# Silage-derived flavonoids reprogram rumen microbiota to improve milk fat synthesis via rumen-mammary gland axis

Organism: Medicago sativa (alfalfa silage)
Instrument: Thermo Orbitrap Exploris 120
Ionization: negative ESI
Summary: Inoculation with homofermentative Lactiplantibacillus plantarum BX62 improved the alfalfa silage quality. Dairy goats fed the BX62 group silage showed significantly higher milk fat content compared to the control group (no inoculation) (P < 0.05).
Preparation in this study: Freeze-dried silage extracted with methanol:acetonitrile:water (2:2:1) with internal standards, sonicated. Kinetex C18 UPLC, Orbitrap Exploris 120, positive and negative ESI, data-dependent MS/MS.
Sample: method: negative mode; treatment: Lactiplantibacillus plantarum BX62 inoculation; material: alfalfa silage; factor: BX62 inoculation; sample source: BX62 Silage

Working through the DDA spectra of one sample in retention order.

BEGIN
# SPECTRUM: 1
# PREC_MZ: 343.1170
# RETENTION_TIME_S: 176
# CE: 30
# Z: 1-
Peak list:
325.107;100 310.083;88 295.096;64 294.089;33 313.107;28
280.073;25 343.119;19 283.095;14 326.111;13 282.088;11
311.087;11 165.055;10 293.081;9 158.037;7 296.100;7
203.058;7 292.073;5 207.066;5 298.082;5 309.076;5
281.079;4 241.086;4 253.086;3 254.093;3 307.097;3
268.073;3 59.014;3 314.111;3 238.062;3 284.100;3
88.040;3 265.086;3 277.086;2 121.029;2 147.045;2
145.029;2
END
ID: Composition C19H19O6-; not identified further. Confidence 1.00.
Fragment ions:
165.055 C9H9O3- (C10H10O3 lost)
207.066 C11H11O4- (C8H8O2 lost)
280.073 C17H12O4-•
282.088 C17H14O4-•
293.081 C18H13O4- (CH6O2 lost)
294.089 C18H14O4-•
295.096 C18H15O4- (CH4O2 lost)
309.076 C18H13O5- (CH6O lost)
310.083 C18H14O5-•
313.107 C18H17O5- (CH2O lost)
325.107 C19H17O5- (H2O lost)
343.119 C19H19O6- precursor

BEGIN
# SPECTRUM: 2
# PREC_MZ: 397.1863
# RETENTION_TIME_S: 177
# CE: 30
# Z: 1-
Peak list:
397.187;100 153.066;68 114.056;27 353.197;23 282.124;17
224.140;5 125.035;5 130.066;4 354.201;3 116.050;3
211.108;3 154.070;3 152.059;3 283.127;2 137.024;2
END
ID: Composition C21H25N4O4-; not identified further. Class: Polypeptides. Confidence 1.00.
Fragment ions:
114.056 C5H8NO2-
116.050 C8H6N-
125.035 C5H5N2O2-
130.066 C9H8N-
153.066 C7H9N2O2-
211.108 C10H15N2O3- (C11H10N2O lost)
224.140 C11H18N3O2- (C10H7NO2 lost)
282.124 C16H16N3O2- (C5H9NO2 lost)
353.197 C20H25N4O2- (CO2 lost)
397.187 C21H25N4O4- precursor

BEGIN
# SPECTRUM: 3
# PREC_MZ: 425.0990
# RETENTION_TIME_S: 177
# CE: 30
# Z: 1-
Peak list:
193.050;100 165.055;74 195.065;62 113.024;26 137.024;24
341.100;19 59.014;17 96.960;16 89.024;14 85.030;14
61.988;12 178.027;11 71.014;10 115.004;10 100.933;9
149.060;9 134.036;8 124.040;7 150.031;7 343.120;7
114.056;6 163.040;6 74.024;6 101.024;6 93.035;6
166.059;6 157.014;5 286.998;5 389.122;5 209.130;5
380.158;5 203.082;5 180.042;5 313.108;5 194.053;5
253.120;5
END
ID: Composition C20H22ClO8-; not identified further. Confidence 0.97.
Fragment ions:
59.014 C2H3O2-
71.014 C3H3O2-
85.030 C4H5O2-
89.024 C3H5O3-
93.035 C6H5O-
101.024 C4H5O3-
113.024 C5H5O3-
115.004 C4H3O4-
137.024 C7H5O3-
149.060 C9H9O2-
157.014 C6H5O5-
163.040 C9H7O3-
165.055 C9H9O3-
178.027 C9H6O4-•
193.050 C10H9O4-
195.065 C10H11O4-
313.108 C18H17O5- (C2H5ClO3 lost)
389.122 C20H21O8- (HCl lost)

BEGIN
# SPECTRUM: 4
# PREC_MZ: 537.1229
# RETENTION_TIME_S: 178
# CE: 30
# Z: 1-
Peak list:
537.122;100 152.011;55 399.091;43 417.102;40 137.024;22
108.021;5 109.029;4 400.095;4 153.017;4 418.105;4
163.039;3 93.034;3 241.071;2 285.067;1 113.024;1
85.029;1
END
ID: Composition C24H25O14-; not identified further. Confidence 0.99.
Fragment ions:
93.034 C6H5O-
109.029 C6H5O2-
137.024 C7H5O3-
152.011 C7H4O4-•
163.039 C9H7O3-
399.091 C17H19O11- (C7H6O3 lost)
417.102 C17H21O12- (C7H4O2 lost)
537.122 C24H25O14- precursor

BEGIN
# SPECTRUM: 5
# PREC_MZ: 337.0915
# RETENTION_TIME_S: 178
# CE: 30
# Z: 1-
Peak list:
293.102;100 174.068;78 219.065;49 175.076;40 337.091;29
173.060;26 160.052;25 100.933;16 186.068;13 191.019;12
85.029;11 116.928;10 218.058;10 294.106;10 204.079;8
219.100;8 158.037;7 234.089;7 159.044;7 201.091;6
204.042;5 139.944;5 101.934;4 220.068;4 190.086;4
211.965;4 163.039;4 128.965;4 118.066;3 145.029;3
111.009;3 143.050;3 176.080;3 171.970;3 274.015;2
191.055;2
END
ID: Composition C16H17O8-; not identified further. Confidence 0.99.
Fragment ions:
85.029 C4H5O2-
159.044 C10H7O2- (C6H10O6 lost)
160.052 C10H8O2-•
173.060 C11H9O2- (C5H8O6 lost)
174.068 C11H10O2-•
175.076 C11H11O2- (C5H6O6 lost)
186.068 C12H10O2-•
191.019 C6H7O7- (C10H10O lost)
201.091 C13H13O2- (C3H4O6 lost)
218.058 C12H10O4-•
219.065 C12H11O4- (C4H6O4 lost)
293.102 C15H17O6- (CO2 lost)
337.091 C16H17O8- precursor
